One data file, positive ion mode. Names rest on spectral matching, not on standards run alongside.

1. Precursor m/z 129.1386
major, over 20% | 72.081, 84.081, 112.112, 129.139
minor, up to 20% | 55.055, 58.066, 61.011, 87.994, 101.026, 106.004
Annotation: Ion formula C7H17N2+; adduct and structure open. Elutes at 90 s.
Annotated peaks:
  58.066: C3H8N+ loss of C4H9N
  72.081: C4H10N+ loss of C3H7N
  84.081: C5H10N+ loss of C2H7N
  112.112: C7H14N+ loss of NH3
  129.139: precursor
Ranked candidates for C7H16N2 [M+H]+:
  3-pyrrolidin-1-ylpropan-1-amine, NCCCN1CCCC1 29%
  none of these 71%

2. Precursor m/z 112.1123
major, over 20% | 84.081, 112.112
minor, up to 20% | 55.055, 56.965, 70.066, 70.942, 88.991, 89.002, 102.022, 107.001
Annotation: Ion formula C7H14N+; adduct and structure open. May be an in-source fragment. Elutes at 91 s.
Annotated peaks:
  55.055: C4H7+ loss of C3H7N
  70.066: C4H8N+ loss of C3H6
  84.081: C5H10N+ loss of C2H4
  112.112: precursor

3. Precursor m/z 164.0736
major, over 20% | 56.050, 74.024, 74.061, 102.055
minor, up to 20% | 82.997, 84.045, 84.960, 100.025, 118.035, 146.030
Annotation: S-methylmethionine, C6H14NO2S, [M]+, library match (level 2). SMILES C[S+](C)CCC(N)C(=O)O. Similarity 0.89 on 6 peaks. Elutes at 122 s.
Annotated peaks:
  56.050: C3H6N+
  74.024: C2H4NO2+ loss of C4H10S
  74.061: C3H8NO+ loss of C3H6OS
  84.045: C4H6NO+ loss of C2H8OS
  102.055: C4H8NO2+ loss of C2H6S

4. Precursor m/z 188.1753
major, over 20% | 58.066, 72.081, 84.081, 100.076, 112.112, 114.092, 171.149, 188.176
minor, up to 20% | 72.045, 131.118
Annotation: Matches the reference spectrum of N8-Acetylspermidine. Formula C9H21N3O, ion [M+H]+, structure N(CCCN)CCCCN=C(C)O. Belongs to Carboximidic acids and derivatives. Elutes at 123 s.
Annotated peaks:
  58.066: C3H8N+
  72.045: C3H6NO+
  72.081: C4H10N+
  84.081: C5H10N+
  100.076: C5H10NO+ loss of C4H12N2
  112.112: C7H14N+ loss of C2H8N2O
  114.092: C6H12NO+ loss of C3H10N2
  131.118: C6H15N2O+ loss of C3H7N
  171.149: C9H19N2O+ loss of NH3
  188.176: precursor

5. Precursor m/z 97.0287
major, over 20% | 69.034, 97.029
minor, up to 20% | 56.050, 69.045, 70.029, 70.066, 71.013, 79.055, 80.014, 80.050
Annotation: Ion formula C5H5O2+; adduct and structure open. May be an in-source fragment. Elutes at 131 s.
Annotated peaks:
  69.034: C4H5O+ loss of CO
  71.013: C3H3O2+ loss of C2H2
  97.029: precursor

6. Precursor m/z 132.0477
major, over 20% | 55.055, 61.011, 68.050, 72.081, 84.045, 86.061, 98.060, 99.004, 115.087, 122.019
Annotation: Ion formula C5H10NOS+; adduct and structure open. Elutes at 134 s.
Annotated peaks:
  55.055: C4H7+ loss of CH3NOS
  61.011: C2H5S+ loss of C3H5NO
  68.050: C4H6N+ loss of CH4OS
  72.081: C4H10N+ loss of COS
  84.045: C4H6NO+ loss of CH4S
  86.061: C4H8NO+ loss of CH2S
  98.060: C5H8NO+ loss of H2S

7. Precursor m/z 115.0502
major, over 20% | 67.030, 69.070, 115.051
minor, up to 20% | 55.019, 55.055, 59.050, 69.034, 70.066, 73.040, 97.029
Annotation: Likely formula C4H6N2O2 ([M+H]+, ion C4H7N2O2+). Elutes at 135 s.
Annotated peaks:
  55.019: C3H3O+ loss of CH4N2O
  59.050: C3H7O+ loss of CN2O
  67.030: C3H3N2+ loss of CH4O2
  73.040: C2H5N2O+ loss of C2H2O
  115.051: precursor

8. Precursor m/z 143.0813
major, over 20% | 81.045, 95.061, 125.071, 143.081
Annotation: Likely formula C6H10N2O2 ([M+H]+, ion C6H11N2O2+). Elutes at 136 s.
Annotated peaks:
  81.045: C4H5N2+ loss of C2H6O2
  95.061: C5H7N2+ loss of CH4O2
  125.071: C6H9N2O+ loss of H2O
  143.081: precursor

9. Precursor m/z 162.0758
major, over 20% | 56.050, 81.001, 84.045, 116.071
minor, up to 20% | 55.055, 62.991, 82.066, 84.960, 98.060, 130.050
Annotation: Likely formula C6H11NO4 ([M+H]+, ion C6H12NO4+). Likely class: Carboxylic acids and derivatives. Elutes at 142 s.
Annotated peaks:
  55.055: C4H7+
  56.050: C3H6N+
  82.066: C5H8N+ loss of CH4O4
  84.045: C4H6NO+ loss of C2H6O3
  98.060: C5H8NO+ loss of CH2O2 + H2O
  116.071: C5H10NO2+ loss of CH2O2
  130.050: C5H8NO3+ loss of CH4O
Ranked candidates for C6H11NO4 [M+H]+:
  Glutamic acid gamma methyl ester, COC(=O)CCC(N)C(=O)O 36%
  Aminoadipate, NC(CCCC(=O)O)C(=O)O 11%
  none of these 53%

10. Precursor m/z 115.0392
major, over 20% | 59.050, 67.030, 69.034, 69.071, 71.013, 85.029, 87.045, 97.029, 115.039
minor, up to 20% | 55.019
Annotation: Ion formula C5H7O3+; adduct and structure open. Elutes at 142 s.
Annotated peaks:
  55.019: C3H3O+ loss of C2H4O2
  59.050: C3H7O+ loss of C2O2
  69.034: C4H5O+ loss of CH2O2
  71.013: C3H3O2+ loss of C2H4O
  85.029: C4H5O2+ loss of CH2O
  87.045: C4H7O2+ loss of CO
  97.029: C5H5O2+ loss of H2O
  115.039: precursor

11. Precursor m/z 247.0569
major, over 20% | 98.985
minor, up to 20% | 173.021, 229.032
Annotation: Likely formula C6H15O8P ([M+H]+, ion C6H16O8P+). Elutes at 143 s.
Annotated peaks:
  98.985: H4O4P+
  173.021: C3H10O6P+ loss of C3H6O2
Ranked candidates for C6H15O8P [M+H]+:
  glycero-3-phospho-(1'-glycerol), O=P(O)(OCC(O)CO)OCC(O)CO 60%
  O=P(O)(OCC(O)CO)OC(CO)CO 4%
  none of these 36%

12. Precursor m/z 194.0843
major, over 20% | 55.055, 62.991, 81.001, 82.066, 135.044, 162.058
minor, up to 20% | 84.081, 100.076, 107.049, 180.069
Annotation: Likely formula C7H15NO3S ([M+H]+, ion C7H16NO3S+). Elutes at 147 s.
Annotated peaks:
  55.055: C4H7+
  62.991: CH3OS+
  81.001: CH5O2S+
  82.066: C5H8N+
  84.081: C5H10N+
  100.076: C5H10NO+ loss of C2H6O2S
  107.049: C7H7O+ loss of H9NO2S
  162.058: C6H12NO2S+ loss of CH4O
  180.069: C6H14NO3S+ loss of CH2

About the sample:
Sample origin: Arabidopsis thaliana
Instrument: Q Exactive
Material: leaves
Setting: far-red enriched light
Extract: methanol-water (1:1)
Genotype: sulfotransferase 2a mutant
Treatment: wounding
Time: 3 h after wounding
Method: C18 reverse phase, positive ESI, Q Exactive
Dataset: Athaliana WT mutant 0-6h positive mode
